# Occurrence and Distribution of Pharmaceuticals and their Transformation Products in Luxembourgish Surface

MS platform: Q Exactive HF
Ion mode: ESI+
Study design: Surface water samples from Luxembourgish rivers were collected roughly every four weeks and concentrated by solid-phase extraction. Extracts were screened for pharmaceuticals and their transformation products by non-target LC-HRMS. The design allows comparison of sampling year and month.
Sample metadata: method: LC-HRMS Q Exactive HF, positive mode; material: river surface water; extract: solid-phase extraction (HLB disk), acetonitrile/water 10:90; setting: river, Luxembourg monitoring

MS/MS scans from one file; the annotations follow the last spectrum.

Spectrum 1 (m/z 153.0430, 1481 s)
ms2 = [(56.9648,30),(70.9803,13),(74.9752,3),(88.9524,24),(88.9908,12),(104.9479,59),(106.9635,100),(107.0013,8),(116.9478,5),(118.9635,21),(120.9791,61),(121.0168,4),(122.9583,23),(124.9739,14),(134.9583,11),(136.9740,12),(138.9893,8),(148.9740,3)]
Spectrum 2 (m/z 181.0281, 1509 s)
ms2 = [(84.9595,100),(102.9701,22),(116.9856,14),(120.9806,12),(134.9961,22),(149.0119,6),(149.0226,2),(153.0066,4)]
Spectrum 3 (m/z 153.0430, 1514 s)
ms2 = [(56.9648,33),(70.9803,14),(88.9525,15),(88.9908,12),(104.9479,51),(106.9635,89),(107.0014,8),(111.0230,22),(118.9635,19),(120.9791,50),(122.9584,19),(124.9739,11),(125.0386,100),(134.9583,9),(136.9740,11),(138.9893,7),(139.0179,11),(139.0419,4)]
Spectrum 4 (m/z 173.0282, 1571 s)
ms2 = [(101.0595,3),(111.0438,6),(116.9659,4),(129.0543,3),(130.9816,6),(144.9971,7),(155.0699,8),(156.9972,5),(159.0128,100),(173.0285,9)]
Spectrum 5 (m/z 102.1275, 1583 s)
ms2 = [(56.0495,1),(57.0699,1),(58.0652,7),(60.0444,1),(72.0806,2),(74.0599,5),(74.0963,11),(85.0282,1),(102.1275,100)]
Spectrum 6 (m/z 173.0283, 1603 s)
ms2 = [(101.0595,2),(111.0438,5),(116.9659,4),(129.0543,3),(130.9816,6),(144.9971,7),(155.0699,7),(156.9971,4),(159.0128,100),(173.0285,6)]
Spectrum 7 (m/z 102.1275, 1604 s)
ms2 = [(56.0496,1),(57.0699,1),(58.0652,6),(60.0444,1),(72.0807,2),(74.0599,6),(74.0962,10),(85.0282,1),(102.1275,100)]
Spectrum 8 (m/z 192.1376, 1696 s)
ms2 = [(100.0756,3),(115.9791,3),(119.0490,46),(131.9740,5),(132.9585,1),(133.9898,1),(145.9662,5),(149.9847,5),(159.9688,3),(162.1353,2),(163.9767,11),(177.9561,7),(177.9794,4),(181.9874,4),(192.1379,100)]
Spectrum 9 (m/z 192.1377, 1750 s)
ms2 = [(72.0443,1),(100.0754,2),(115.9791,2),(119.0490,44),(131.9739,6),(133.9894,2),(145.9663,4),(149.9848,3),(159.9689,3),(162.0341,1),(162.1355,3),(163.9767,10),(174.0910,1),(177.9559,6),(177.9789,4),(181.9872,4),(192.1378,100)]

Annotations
1 (153.0430): No confident match or formula.
2 (181.0281): Unassigned.
3 (153.0430): No confident match or formula.
4 (173.0282): Unassigned.
5 (102.1275): Ion C6H16N+, likely [M+H]+ of C6H15N; structure open.
Peak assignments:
- 57.0699: C4H9+
- 58.0652: C3H8N+
- 72.0806: C4H10N+
- 74.0963: C4H12N+
- 102.1275: precursor
Possible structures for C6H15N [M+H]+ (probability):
- Triethylamine, CCN(CC)CC: 0.43
- something else: 0.57
6 (173.0283): Not annotated.
7 (102.1275): Ion C6H16N+, likely [M+H]+ of C6H15N; structure open.
Peak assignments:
- 57.0699: C4H9+
- 58.0652: C3H8N+
- 72.0807: C4H10N+
- 74.0962: C4H12N+
- 102.1275: precursor
Possible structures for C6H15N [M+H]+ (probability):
- Triethylamine, CCN(CC)CC: 0.44
- something else: 0.56
8 (192.1376): Ion formula C12H18NO+; adduct and structure open. Class: Benzene and substituted derivatives.
Peak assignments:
- 100.0756: C5H10NO+
- 119.0490: C8H7O+
- 192.1379: precursor
9 (192.1377): Ion formula C12H18NO+; adduct and structure open.
Peak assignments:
- 100.0754: C5H10NO+
- 119.0490: C8H7O+
- 192.1378: precursor
